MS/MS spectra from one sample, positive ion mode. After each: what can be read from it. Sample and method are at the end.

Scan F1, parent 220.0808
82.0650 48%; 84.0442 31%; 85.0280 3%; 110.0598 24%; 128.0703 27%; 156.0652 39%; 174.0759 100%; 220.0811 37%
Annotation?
Level 2: C8H13NO6 | [M+H]+ | CC(NC(CCC(=O)O)C(=O)O)C(=O)O. Retention 114 s.
Fragment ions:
220.0811 precursor
174.0759 C7H12NO4+ (loss of CH2O2)
156.0652 C7H10NO3+ (loss of CH2O2 + H2O)
128.0703 C6H10NO2+ (loss of C2H4O4)
110.0598 C6H8NO+
85.0280 C4H5O2+
84.0442 C4H6NO+
82.0650 C5H8N+

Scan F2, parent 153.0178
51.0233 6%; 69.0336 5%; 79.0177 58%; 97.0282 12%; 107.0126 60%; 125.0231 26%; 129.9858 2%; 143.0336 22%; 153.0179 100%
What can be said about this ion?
The ion is C7H5O4+. Class: Benzene and substituted derivatives. Retention 264 s.
Fragment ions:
153.0179 precursor
125.0231 C6H5O3+ (loss of CO)
97.0282 C5H5O2+ (loss of C2O2)
79.0177 C5H3O+ (loss of C2H2O3)
69.0336 C4H5O+ (loss of C3O3)
51.0233 C4H3+

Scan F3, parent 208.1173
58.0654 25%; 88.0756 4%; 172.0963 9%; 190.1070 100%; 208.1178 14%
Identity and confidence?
Ion C8H18NO5+, likely [M+H]+ of C8H17NO5; structure open. Class: Organooxygen compounds. Retention 105 s.
Fragment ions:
208.1178 precursor
190.1070 C8H16NO4+ (loss of H2O)
172.0963 C8H14NO3+ (loss of 2 H2O)
58.0654 C3H8N+

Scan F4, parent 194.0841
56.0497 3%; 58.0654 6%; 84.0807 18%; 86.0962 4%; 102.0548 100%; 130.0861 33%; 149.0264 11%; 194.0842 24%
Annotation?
Ion C7H16NO3S+, likely [M+H]+ of C7H15NO3S; structure open. Class: Carboxylic acids and derivatives. Retention 111 s.
Possible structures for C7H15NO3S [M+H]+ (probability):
0.19 CCNC(CCS(C)=O)C(=O)O (in silico)
0.81 none of these
Fragment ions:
194.0842 precursor
149.0264 C5H9O3S+ (loss of C2H7N)
130.0861 C6H12NO2+ (loss of CH4OS)
102.0548 C4H8NO2+ (loss of C3H8OS)
86.0962 C5H12N+
84.0807 C5H10N+
58.0654 C3H8N+

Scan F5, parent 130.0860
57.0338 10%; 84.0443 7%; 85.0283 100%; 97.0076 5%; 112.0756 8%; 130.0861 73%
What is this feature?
The ion is C6H12NO2+. Retention 298 s.
Fragment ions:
130.0861 precursor
112.0756 C6H10NO+ (loss of H2O)
85.0283 C4H5O2+ (loss of C2H7N)
84.0443 C4H6NO+ (loss of C2H6O)
57.0338 C3H5O+ (loss of C3H7NO)

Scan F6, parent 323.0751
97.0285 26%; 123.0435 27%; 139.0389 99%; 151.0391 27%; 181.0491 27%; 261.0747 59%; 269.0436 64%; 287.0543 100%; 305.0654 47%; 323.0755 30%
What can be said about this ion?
Ion C15H15O8+, likely [M+H]+ of C15H14O8; structure open. Retention 370 s.
Possible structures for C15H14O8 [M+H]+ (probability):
0.06 O=C1C=C(C2Oc3cc(O)cc(O)c3CC2O)CC(C(=O)O)O1
0.04 2-(3,4-dihydroxyphenyl)-4H-chromene-2,3,3,5,7-pentol, Oc1cc(O)c2c(c1)OC(O)(c1ccc(O)c(O)c1)C(O)(O)C2
0.03 Leucodelphinidin, Oc1cc(O)c2c(c1)OC(c1cc(O)c(O)c(O)c1)C(O)C2O
0.87 none of these
Fragment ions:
323.0755 precursor
305.0654 C15H13O7+ (loss of H2O)
287.0543 C15H11O6+ (loss of 2 H2O)
269.0436 C15H9O5+ (loss of 3 H2O)
261.0747 C14H13O5+ (loss of CH2O3)
181.0491 C9H9O4+
151.0391 C8H7O3+
139.0389 C7H7O3+
123.0435 C7H7O2+
97.0285 C5H5O2+

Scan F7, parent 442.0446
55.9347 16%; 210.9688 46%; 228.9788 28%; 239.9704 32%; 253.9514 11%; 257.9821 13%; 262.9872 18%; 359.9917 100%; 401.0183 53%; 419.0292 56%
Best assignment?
Unknown. Retention 370 s.

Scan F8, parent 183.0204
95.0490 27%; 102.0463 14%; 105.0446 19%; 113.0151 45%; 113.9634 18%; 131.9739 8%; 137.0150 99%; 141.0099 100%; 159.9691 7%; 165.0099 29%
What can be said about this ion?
Ion C9H8ClO2+, likely [M+H]+ of C9H7ClO2; structure open. Retention 440 s.
Fragment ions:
165.0099 C9H6ClO+ (loss of H2O)
141.0099 C7H6ClO+ (loss of C2H2O)
137.0150 C8H6Cl+ (loss of CH2O2)
113.0151 C6H6Cl+ (loss of C3H2O2)
102.0463 C8H6+•
95.0490 C6H7O+ (loss of C3HClO)

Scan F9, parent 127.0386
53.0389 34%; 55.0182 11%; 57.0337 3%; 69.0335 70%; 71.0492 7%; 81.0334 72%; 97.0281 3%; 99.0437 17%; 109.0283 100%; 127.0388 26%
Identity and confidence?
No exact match. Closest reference: Monomethyl glutaric acid, COC(=O)CCCC(=O)O ([M+H-H2O]+ 129.0546), shifted by -2.0157 (-H2). That gives C6H7O3+. Treat the relationship as a lead only. Retention 113 s.
Fragment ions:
127.0388 precursor
109.0283 C6H5O2+ (loss of H2O)
99.0437 C5H7O2+ (loss of CO)
97.0281 C5H5O2+ (loss of CH2O)
81.0334 C5H5O+ (loss of CH2O2)
71.0492 C4H7O+ (loss of C2O2)
69.0335 C4H5O+ (loss of C2H2O2)
57.0337 C3H5O+ (loss of C3H2O2)
55.0182 C3H3O+ (loss of C3H4O2)
53.0389 C4H5+ (loss of C2H2O3)

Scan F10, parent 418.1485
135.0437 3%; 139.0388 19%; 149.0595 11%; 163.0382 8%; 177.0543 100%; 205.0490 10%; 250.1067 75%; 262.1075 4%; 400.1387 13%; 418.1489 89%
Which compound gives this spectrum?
C21H23NO8, [M+H]+: N-ethyl-2-pyrrolidinone substituted flavan-3-ols (three hydroxy groups on B-ring) or an isomer (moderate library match). CCN1C(=O)CCC1c1c(O)cc(O)c2c1OC(c1cc(O)c(O)c(O)c1)C(O)C2. (Phenylpropanoids and polyketides / Flavonoids). Retention 464 s.
Fragment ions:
418.1489 precursor
250.1067 C13H16NO4+
205.0490 C11H9O4+
177.0543 C10H9O3+
163.0382 C9H7O3+
139.0388 C7H7O3+
135.0437 C8H7O2+

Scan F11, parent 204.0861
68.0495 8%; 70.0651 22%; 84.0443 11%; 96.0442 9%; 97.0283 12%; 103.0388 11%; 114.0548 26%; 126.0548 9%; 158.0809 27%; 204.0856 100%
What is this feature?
The ion is C8H14NO5+. Class: Carboxylic acids and derivatives. Retention 109 s.
Possible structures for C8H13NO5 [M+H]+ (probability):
0.36 1-(3-carboxy-3-hydroxypropyl)azetidine-2-carboxylic acid, O=C(O)C(O)CCN1CCC1C(=O)O
0.64 none of these
Fragment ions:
204.0856 precursor
158.0809 C7H12NO3+ (loss of CH2O2)
126.0548 C6H8NO2+ (loss of C2H6O3)
114.0548 C5H8NO2+ (loss of C3H6O3)
103.0388 C4H7O3+
97.0283 C5H5O2+
96.0442 C5H6NO+
84.0443 C4H6NO+
70.0651 C4H8N+
68.0495 C4H6N+

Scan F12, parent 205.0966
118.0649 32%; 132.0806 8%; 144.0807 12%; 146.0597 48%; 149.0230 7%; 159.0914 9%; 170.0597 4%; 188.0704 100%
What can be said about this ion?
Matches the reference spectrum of Tryptophan. Formula C11H12N2O2, ion [M+H]+, structure NC(Cc1c[nH]c2ccccc12)C(=O)O. Could also be O=C(O)CNCc1c[nH]c2ccccc12. Class: Organoheterocyclic compounds > Indoles and derivatives. Retention 372 s.
Fragment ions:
188.0704 C11H10NO2+ (loss of NH3)
170.0597 C11H8NO+ (loss of H2O + NH3)
159.0914 C10H11N2+ (loss of CH2O2)
146.0597 C9H8NO+ (loss of C2H5NO)
144.0807 C10H10N+ (loss of CH3NO2)
132.0806 C9H10N+ (loss of C2H3NO2)
118.0649 C8H8N+ (loss of C3H5NO2)

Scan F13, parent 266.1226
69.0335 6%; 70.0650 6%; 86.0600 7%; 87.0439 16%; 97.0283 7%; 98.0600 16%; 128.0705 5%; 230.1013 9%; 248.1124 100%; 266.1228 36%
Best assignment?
The ion is C10H20NO7+. Class: Carboxylic acids and derivatives. Retention 109 s.
Fragment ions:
266.1228 precursor
248.1124 C10H18NO6+ (loss of H2O)
230.1013 C10H16NO5+ (loss of 2 H2O)
128.0705 C6H10NO2+
98.0600 C5H8NO+
97.0283 C5H5O2+
87.0439 C4H7O2+
86.0600 C4H8NO+
70.0650 C4H8N+
69.0335 C4H5O+

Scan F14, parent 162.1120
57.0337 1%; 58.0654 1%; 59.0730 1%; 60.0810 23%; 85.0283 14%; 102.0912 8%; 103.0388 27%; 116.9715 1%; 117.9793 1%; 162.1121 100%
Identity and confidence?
The ion is C7H16NO3+. Class: Organonitrogen compounds. Retention 106 s.
Fragment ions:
162.1121 precursor
103.0388 C4H7O3+ (loss of C3H9N)
102.0912 C5H12NO+ (loss of C2H4O2)
85.0283 C4H5O2+ (loss of C3H11NO)
60.0810 C3H10N+
58.0654 C3H8N+

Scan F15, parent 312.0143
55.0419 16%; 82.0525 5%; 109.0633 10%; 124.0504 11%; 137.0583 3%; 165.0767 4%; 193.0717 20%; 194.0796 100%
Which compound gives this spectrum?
Unassigned. Retention 424 s.

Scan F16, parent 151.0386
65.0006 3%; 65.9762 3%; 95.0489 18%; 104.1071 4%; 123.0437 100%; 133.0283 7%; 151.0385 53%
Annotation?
The ion is C8H7O3+. Retention 370 s.
Fragment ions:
151.0385 precursor
133.0283 C8H5O2+ (loss of H2O)
123.0437 C7H7O2+ (loss of CO)
95.0489 C6H7O+ (loss of C2O2)

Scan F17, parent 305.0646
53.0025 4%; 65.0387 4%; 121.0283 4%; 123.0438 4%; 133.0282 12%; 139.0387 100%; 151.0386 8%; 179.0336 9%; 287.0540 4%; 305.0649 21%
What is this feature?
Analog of teadenol A (C=C1C=C(C(=O)O)OC2Cc3c(O)cc(O)cc3OC12); mass difference +27.9949, +CO. Likely C15H12O7, observed as [M+H]+. The link is tentative. Retention 369 s.
Fragment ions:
305.0649 precursor
287.0540 C15H11O6+ (loss of H2O)
179.0336 C9H7O4+
151.0386 C8H7O3+
139.0387 C7H7O3+
133.0282 C8H5O2+
123.0438 C7H7O2+
121.0283 C7H5O2+
65.0387 C5H5+

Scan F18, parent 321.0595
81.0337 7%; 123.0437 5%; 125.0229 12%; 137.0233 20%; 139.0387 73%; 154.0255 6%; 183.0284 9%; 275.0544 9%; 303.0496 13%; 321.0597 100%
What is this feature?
The ion is C15H13O8+. Class: Benzopyrans. Retention 360 s.
Fragment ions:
321.0597 precursor
303.0496 C15H11O7+ (loss of H2O)
275.0544 C14H11O6+ (loss of CH2O2)
183.0284 C8H7O5+
139.0387 C7H7O3+
137.0233 C7H5O3+
125.0229 C6H5O3+
123.0437 C7H7O2+
81.0337 C5H5O+

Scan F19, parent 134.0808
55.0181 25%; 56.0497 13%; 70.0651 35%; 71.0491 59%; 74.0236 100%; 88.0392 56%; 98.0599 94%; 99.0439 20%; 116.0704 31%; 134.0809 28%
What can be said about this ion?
Ion C5H12NO3+, likely [M+H]+ of C5H11NO3; structure open. Class: Carboxylic acids and derivatives. Retention 104 s.
Possible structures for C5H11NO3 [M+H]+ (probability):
0.09 5-amino-4-hydroxypentanoic acid, NCC(O)CCC(=O)O
0.05 4-amino-5-hydroxypentanoic acid, NC(CO)CCC(=O)O
0.86 none of these
Fragment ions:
134.0809 precursor
116.0704 C5H10NO2+ (loss of H2O)
99.0439 C5H7O2+ (loss of H2O + NH3)
98.0599 C5H8NO+ (loss of 2 H2O)
88.0392 C3H6NO2+ (loss of C2H6O)
74.0236 C2H4NO2+ (loss of C3H8O)
71.0491 C4H7O+ (loss of CH5NO2)
70.0651 C4H8N+ (loss of CH2O2 + H2O)
56.0497 C3H6N+ (loss of C2H6O3)
55.0181 C3H3O+ (loss of C2H9NO2)

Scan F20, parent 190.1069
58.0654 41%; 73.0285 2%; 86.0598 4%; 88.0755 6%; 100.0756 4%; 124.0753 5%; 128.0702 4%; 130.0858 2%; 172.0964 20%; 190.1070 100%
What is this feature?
The ion is C8H16NO4+. Retention 105 s.
Fragment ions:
190.1070 precursor
172.0964 C8H14NO3+ (loss of H2O)
130.0858 C6H12NO2+ (loss of C2H4O2)
128.0702 C6H10NO2+ (loss of C2H6O2)
124.0753 C7H10NO+ (loss of CH6O3)
100.0756 C5H10NO+ (loss of C3H6O3)
88.0755 C4H10NO+
86.0598 C4H8NO+
58.0654 C3H8N+

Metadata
Organism or sample type: Camellia sinensis with Eurotium cristatum
Run details: setting: 25 C fermentation temperature; medium: 13% initial moisture
Title: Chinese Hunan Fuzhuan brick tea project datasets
